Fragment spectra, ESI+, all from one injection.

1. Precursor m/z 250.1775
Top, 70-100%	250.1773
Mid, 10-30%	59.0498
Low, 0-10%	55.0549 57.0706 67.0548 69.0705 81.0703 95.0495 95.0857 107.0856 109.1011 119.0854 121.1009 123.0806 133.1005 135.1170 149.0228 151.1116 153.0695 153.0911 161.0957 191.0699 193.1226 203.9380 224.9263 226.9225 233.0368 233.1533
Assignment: Composition C13H25NNaO2+; not identified further. Another ion of the same compound would help confirm this. (p = 0.98). RT = 6.3 min.
Assigned peaks: 55.0549 C4H7+ | 57.0706 C4H9+ | 59.0498 C3H7O+ | 67.0548 C5H7+ | 69.0705 C5H9+ | 81.0703 C6H9+ | 95.0495 C6H7O+ | 95.0857 C7H11+ | 107.0856 C8H11+ | 109.1011 C8H13+ | 119.0854 C9H11+ | 121.1009 C9H13+ | 123.0806 C8H11O+ | 133.1005 C10H13+ | 135.1170 C10H15+ | 151.1116 C10H15O+ (loss of C3H10NNaO) | 153.0911 C9H13O2+ (loss of C4H12NNa) | 250.1773 C13H25NNaO2+ (precursor)

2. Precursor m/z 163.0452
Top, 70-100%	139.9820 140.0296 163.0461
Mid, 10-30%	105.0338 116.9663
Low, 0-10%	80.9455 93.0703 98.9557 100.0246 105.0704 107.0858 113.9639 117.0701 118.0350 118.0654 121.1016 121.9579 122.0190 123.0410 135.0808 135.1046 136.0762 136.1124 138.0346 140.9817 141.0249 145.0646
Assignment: Unknown. RT = 6.3 min

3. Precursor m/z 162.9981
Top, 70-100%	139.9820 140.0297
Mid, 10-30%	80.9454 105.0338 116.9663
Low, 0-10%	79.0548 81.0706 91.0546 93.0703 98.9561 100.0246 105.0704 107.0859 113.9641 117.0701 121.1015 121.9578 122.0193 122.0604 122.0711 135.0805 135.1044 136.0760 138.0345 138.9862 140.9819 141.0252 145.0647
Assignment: No annotation. RT = 6.4 min

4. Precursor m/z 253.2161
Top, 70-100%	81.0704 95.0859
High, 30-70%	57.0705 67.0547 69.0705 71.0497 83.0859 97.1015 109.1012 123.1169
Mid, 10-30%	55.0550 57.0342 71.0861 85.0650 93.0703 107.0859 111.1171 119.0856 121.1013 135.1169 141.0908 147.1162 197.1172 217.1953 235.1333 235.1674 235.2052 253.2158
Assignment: Composition C16H29O2+; not identified further. Likely class: Fatty Acyls. (p = 1.00). RT = 6.5 min.
Assigned peaks: 55.0550 C4H7+ | 57.0342 C3H5O+ | 57.0705 C4H9+ | 67.0547 C5H7+ | 69.0705 C5H9+ | 71.0497 C4H7O+ | 71.0861 C5H11+ | 81.0704 C6H9+ | 83.0859 C6H11+ | 85.0650 C5H9O+ | 93.0703 C7H9+ | 95.0859 C7H11+ | 97.1015 C7H13+ | 107.0859 C8H11+ | 109.1012 C8H13+ | 111.1171 C8H15+ | 119.0856 C9H11+ | 121.1013 C9H13+ | 123.1169 C9H15+ | 135.1169 C10H15+ | 141.0908 C8H13O2+ | 217.1953 C16H25+ (loss of 2 H2O) | 235.2052 C16H27O+ (loss of H2O) | 253.2158 C16H29O2+ (precursor)

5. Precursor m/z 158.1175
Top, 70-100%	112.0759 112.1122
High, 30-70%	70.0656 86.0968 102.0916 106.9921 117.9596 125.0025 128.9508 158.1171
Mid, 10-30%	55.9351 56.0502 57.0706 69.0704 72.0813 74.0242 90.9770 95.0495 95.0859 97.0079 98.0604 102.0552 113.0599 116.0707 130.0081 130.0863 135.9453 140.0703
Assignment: Composition C8H16NO2+; not identified further. (p = 0.96). RT = 6.5 min.
Assigned peaks: 56.0502 C3H6N+ | 57.0706 C4H9+ | 69.0704 C5H9+ (loss of C3H7NO2) | 70.0656 C4H8N+ (loss of C4H8O2) | 72.0813 C4H10N+ (loss of C4H6O2) | 74.0242 C2H4NO2+ (loss of C6H12) | 86.0968 C5H12N+ (loss of C3H4O2) | 95.0495 C6H7O+ (loss of C2H9NO) | 95.0859 C7H11+ (loss of CH5NO2) | 98.0604 C5H8NO+ (loss of C3H8O) | 102.0552 C4H8NO2+ (loss of C4H8) | 102.0916 C5H12NO+ (loss of C3H4O) | 112.0759 C6H10NO+ (loss of C2H6O) | 112.1122 C7H14N+ (loss of CH2O2) | 113.0599 C6H9O2+ (loss of C2H7N) | 116.0707 C5H10NO2+ (loss of C3H6) | 130.0863 C6H12NO2+ (loss of C2H4) | 158.1171 C8H16NO2+ (precursor)

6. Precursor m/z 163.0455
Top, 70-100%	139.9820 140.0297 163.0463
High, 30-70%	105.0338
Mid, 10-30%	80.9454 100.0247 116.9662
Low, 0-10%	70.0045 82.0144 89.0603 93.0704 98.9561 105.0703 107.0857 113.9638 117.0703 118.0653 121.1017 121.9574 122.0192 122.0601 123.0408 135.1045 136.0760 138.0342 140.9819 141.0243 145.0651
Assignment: No annotation. RT = 6.5 min

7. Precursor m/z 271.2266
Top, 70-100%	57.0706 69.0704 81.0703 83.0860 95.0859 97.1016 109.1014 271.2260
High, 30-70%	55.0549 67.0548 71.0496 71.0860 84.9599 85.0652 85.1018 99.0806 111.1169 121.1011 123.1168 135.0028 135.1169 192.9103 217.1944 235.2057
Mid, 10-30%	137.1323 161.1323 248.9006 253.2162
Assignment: Composition C16H31O3+; not identified further. Likely class: Fatty Acyls. (p = 1.00). RT = 6.5 min.
Assigned peaks: 55.0549 C4H7+ | 57.0706 C4H9+ | 67.0548 C5H7+ | 69.0704 C5H9+ | 71.0496 C4H7O+ | 71.0860 C5H11+ | 81.0703 C6H9+ | 83.0860 C6H11+ | 85.0652 C5H9O+ | 85.1018 C6H13+ | 95.0859 C7H11+ | 97.1016 C7H13+ | 99.0806 C6H11O+ | 109.1014 C8H13+ | 111.1169 C8H15+ | 121.1011 C9H13+ | 123.1168 C9H15+ | 135.1169 C10H15+ | 137.1323 C10H17+ | 235.2057 C16H27O+ (loss of 2 H2O) | 253.2162 C16H29O2+ (loss of H2O) | 271.2260 C16H31O3+ (precursor)

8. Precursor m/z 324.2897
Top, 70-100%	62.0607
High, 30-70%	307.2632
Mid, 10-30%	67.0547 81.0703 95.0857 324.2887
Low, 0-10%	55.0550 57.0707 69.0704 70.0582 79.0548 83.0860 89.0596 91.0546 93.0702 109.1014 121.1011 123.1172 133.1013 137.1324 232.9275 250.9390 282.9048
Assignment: NAE 18:2, C20H37NO2, [M+H]+; N-acylethanolamine by its class-specific fragments. RT = 6.5 min.
Assigned peaks: 62.0607 C2H8NO+ | 67.0547 C5H7+ | 69.0704 C5H9+ | 81.0703 C6H9+ | 91.0546 C7H7+ | 95.0857 C7H11+ | 109.1014 C8H13+ | 307.2632 C20H35O2+ (loss of NH3) | 324.2887 C20H38NO2+ (precursor)

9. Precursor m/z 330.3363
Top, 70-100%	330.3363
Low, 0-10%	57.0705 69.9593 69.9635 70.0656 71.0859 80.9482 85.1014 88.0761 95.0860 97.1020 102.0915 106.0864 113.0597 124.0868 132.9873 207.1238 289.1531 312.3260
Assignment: Likely formula C20H43NO2 ([M+H]+, ion C20H44NO2+). (p = 0.75). RT = 6.5 min.
Ranked candidates: 0.38 2-[hexadecyl(2-hydroxyethyl)amino]ethanol, CCCCCCCCCCCCCCCCN(CCO)CCO as [M+H]+ | 0.23 eicosanoate, CCCCCCCCCCCCCCCCCCCC(=O)O as [M+NH4]+ | 0.39 other
Assigned peaks: 57.0705 C4H9+ | 70.0656 C4H8N+ | 71.0859 C5H11+ | 85.1014 C6H13+ | 88.0761 C4H10NO+ | 95.0860 C7H11+ | 97.1020 C7H13+ | 102.0915 C5H12NO+ | 106.0864 C4H12NO2+ | 312.3260 C20H42NO+ (loss of H2O) | 330.3363 C20H44NO2+ (precursor)

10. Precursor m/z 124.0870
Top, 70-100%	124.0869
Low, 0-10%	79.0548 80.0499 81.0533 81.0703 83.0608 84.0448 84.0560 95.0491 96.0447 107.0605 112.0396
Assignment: Composition C6H10N3+; not identified further. (p = 1.00). RT = 6.6 min.
Assigned peaks: 80.0499 C5H6N+ (loss of CH4N2) | 83.0608 C4H7N2+ (loss of C2H3N) | 84.0560 C3H6N3+ (loss of C3H4) | 107.0605 C6H7N2+ (loss of NH3) | 124.0869 C6H10N3+ (precursor)

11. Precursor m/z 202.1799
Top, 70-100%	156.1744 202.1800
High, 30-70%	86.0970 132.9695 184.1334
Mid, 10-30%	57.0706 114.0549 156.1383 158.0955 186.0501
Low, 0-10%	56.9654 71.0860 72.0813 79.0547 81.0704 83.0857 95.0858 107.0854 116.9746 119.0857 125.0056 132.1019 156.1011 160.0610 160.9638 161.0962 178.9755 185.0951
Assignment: Likely formula C11H23NO2 ([M+H]+, ion C11H24NO2+). Likely class: Carboxylic acids and derivatives. (p = 0.98). RT = 6.8 min.
Assigned peaks: 57.0706 C4H9+ | 71.0860 C5H11+ | 72.0813 C4H10N+ | 79.0547 C6H7+ | 81.0704 C6H9+ | 83.0857 C6H11+ | 86.0970 C5H12N+ | 95.0858 C7H11+ | 107.0854 C8H11+ (loss of C3H13NO2) | 132.1019 C6H14NO2+ (loss of C5H10) | 156.1383 C9H18NO+ (loss of C2H6O) | 156.1744 C10H22N+ (loss of CH2O2) | 202.1800 C11H24NO2+ (precursor)

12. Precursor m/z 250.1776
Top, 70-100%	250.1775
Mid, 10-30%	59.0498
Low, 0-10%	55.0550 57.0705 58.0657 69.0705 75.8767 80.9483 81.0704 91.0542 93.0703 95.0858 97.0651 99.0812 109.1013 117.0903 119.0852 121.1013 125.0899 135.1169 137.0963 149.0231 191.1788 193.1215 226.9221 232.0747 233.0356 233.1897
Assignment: Composition C13H25NNaO2+; not identified further. Another ion of the same compound would help confirm this. (p = 0.98). RT = 6.9 min.
Assigned peaks: 55.0550 C4H7+ | 57.0705 C4H9+ | 58.0657 C3H8N+ | 59.0498 C3H7O+ | 69.0705 C5H9+ | 81.0704 C6H9+ | 91.0542 C7H7+ | 93.0703 C7H9+ | 95.0858 C7H11+ | 97.0651 C6H9O+ | 99.0812 C6H11O+ | 109.1013 C8H13+ | 117.0903 C6H13O2+ | 119.0852 C9H11+ | 121.1013 C9H13+ | 135.1169 C10H15+ | 137.0963 C9H13O+ | 250.1775 C13H25NNaO2+ (precursor)

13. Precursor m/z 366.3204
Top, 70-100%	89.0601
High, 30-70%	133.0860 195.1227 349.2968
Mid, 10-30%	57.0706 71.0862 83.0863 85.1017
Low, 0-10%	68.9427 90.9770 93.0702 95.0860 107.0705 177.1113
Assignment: Likely formula C19H40O5 ([M+NH4]+, ion C19H44NO5+). Likely class: Organooxygen compounds. (p = 0.96). RT = 6.9 min.
Ranked candidates for C19H40O5 [M+NH4]+: 0.49 2-[2-[2-(2-undecoxyethoxy)ethoxy]ethoxy]ethanol, CCCCCCCCCCCOCCOCCOCCOCCO | 0.51 other
Assigned peaks: 57.0706 C4H9+ | 71.0862 C5H11+ | 83.0863 C6H11+ | 85.1017 C6H13+ | 93.0702 C7H9+ | 95.0860 C7H11+ | 107.0705 C4H11O3+ | 195.1227 C8H19O5+ | 349.2968 C19H41O5+ (loss of NH3)

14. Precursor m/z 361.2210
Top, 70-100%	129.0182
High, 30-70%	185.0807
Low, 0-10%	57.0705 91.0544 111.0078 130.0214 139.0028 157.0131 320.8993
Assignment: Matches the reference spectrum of Tributyl citrate. Formula C18H32O7, ion [M+H]+, structure CCCCOC(=O)CC(O)(CC(=O)OCCCC)C(=O)OCCCC. Belongs to Carboxylic acids and derivatives. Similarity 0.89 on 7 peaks. RT = 6.9 min.
Assigned peaks: 57.0705 C4H9+ | 111.0078 C5H3O3+ | 129.0182 C5H5O4+ | 157.0131 C6H5O5+ | 185.0807 C9H13O4+

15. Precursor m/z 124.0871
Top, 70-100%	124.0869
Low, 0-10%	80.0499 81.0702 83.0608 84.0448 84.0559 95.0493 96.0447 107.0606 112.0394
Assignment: Composition C6H10N3+; not identified further. (p = 1.00). RT = 7.0 min.
Assigned peaks: 80.0499 C5H6N+ (loss of CH4N2) | 83.0608 C4H7N2+ (loss of C2H3N) | 84.0559 C3H6N3+ (loss of C3H4) | 107.0606 C6H7N2+ (loss of NH3) | 124.0869 C6H10N3+ (precursor)

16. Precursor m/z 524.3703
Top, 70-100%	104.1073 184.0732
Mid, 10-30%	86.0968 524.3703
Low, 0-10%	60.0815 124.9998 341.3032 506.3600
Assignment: Level 3: LPC 18:0 | C26H54NO7P | [M+H]+. RT = 7.1 min.
Assigned peaks: 60.0815 C3H10N+ | 86.0968 C5H12N+ | 104.1073 C5H14NO+ | 124.9998 C2H6O4P+ | 184.0732 C5H15NO4P+ | 506.3600 C26H53NO6P+ (loss of H2O) | 524.3703 C26H55NO7P+ (precursor)

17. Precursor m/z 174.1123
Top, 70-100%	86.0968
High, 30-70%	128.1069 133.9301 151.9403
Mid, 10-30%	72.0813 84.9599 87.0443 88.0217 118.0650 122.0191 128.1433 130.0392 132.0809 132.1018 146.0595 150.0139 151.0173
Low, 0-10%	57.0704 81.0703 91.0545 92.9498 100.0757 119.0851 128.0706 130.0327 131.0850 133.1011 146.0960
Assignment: Likely formula C8H15NO3 ([M+H]+, ion C8H16NO3+). Likely class: Carboxylic acids and derivatives. (p = 0.98). RT = 7.4 min.
Ranked candidates for C8H15NO3 [M+H]+: 0.15 N-acetyl-l-leucine, CC(=O)NC(CC(C)C)C(=O)O | 0.05 N-Acetyl-allo-isoleucine, CCC(C)C(NC(C)=O)C(=O)O | 0.80 other
Assigned peaks: 57.0704 C4H9+ | 72.0813 C4H10N+ | 81.0703 C6H9+ (loss of C2H7NO3) | 86.0968 C5H12N+ (loss of C3H4O3) | 87.0443 C4H7O2+ (loss of C4H9NO) | 91.0545 C7H7+ (loss of CH9NO3) | 100.0757 C5H10NO+ (loss of C3H6O2) | 128.0706 C6H10NO2+ (loss of C2H6O) | 128.1069 C7H14NO+ (loss of CH2O2) | 132.1018 C6H14NO2+ (loss of C2H2O)

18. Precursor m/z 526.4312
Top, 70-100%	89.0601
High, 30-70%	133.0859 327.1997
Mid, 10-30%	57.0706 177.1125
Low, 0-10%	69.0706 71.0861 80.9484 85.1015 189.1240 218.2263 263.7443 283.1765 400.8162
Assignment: Likely formula C27H56O8 ([M+NH4]+, ion C27H60NO8+). Likely class: Organooxygen compounds. (p = 0.97). RT = 7.6 min.
Ranked candidates for C27H56O8 [M+NH4]+: 0.19 CCCCCCCCCCCCCOCCOCCOCCOCCOCCOCCOCCO | 0.10 CCCCCCCCCCCC(C)OCCOCCOCCOCCOCCOCCOCCO (in silico) | 0.71 other
Assigned peaks: 57.0706 C4H9+ | 71.0861 C5H11+ | 85.1015 C6H13+

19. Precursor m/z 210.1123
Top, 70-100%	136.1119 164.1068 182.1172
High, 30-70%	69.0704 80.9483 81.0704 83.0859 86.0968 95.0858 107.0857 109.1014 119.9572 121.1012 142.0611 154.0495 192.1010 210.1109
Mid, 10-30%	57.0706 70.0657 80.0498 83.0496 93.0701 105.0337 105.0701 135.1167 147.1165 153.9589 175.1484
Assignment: Likely formula C11H15NO3 ([M+H]+, ion C11H16NO3+). (p = 0.91). RT = 7.8 min.
Assigned peaks: 57.0706 C4H9+ | 69.0704 C5H9+ | 70.0657 C4H8N+ | 80.0498 C5H6N+ | 81.0704 C6H9+ | 83.0496 C5H7O+ | 83.0859 C6H11+ | 86.0968 C5H12N+ | 93.0701 C7H9+ | 95.0858 C7H11+ | 105.0337 C7H5O+ | 105.0701 C8H9+ | 107.0857 C8H11+ | 109.1014 C8H13+ | 121.1012 C9H13+ (loss of C2H3NO3) | 135.1167 C10H15+ (loss of CHNO3) | 136.1119 C9H14N+ (loss of C2H2O3) | 154.0495 C7H8NO3+ (loss of C4H8) | 164.1068 C10H14NO+ (loss of CH2O2) | 182.1172 C10H16NO2+ (loss of CO) | 210.1109 C11H16NO3+ (precursor)

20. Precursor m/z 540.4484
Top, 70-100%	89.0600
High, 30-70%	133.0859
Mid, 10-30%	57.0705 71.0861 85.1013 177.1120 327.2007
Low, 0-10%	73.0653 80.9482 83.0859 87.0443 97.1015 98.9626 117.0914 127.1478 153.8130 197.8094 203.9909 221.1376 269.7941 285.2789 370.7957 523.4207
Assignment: Likely formula C28H58O8 ([M+NH4]+, ion C28H62NO8+). Likely class: Organooxygen compounds. (p = 0.97). RT = 8.0 min.
Ranked candidates for C28H58O8 [M+NH4]+: 0.48 CCCCCCCCCCCCCCOCCOCCOCCOCCOCCOCCOCCO | 0.52 other
Assigned peaks: 57.0705 C4H9+ | 71.0861 C5H11+ | 73.0653 C4H9O+ | 83.0859 C6H11+ | 85.1013 C6H13+ | 87.0443 C4H7O2+ | 117.0914 C6H13O2+ | 285.2789 C18H37O2+ | 327.2007 C14H31O8+ | 523.4207 C28H59O8+ (loss of NH3)

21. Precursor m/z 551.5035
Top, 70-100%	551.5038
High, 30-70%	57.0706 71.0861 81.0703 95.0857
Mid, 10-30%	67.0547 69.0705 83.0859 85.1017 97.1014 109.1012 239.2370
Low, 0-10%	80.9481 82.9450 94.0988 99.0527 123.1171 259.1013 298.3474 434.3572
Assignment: Composition C35H67O4+; not identified further. Likely class: Glycerolipids. (p = 1.00). RT = 8.1 min.
Assigned peaks: 57.0706 C4H9+ | 67.0547 C5H7+ | 69.0705 C5H9+ | 71.0861 C5H11+ | 81.0703 C6H9+ | 83.0859 C6H11+ | 85.1017 C6H13+ | 95.0857 C7H11+ | 97.1014 C7H13+ | 109.1012 C8H13+ | 123.1171 C9H15+ | 239.2370 C16H31O+ | 551.5038 C35H67O4+ (precursor)

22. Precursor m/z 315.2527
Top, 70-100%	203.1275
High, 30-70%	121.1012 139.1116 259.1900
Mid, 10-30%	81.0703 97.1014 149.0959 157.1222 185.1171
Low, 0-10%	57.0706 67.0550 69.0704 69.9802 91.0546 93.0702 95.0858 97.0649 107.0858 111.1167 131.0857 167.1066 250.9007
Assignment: [M+H]+, C18H34O4, C(CC)COC(=O)CCCCCCCCC(=O)OCCCC, Dibutyl sebacate [level 2]. Compound class: Fatty Acyls. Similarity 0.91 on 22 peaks. RT = 8.1 min.
Assigned peaks: 57.0706 C4H9+ | 67.0550 C5H7+ | 69.0704 C5H9+ | 81.0703 C6H9+ | 93.0702 C7H9+ | 95.0858 C7H11+ | 97.0649 C6H9O+ | 97.1014 C7H13+ | 107.0858 C8H11+ | 111.1167 C8H15+ | 121.1012 C9H13+ | 131.0857 C10H11+ | 139.1116 C9H15O+ | 149.0959 C10H13O+ | 157.1222 C9H17O2+ | 167.1066 C10H15O2+ | 185.1171 C10H17O3+ | 203.1275 C10H19O4+ | 259.1900 C14H27O4+ (loss of C4H8)

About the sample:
MS platform: Q Exactive
Method: C18 positive ESI Q Exactive Plus
Run type: standard
Data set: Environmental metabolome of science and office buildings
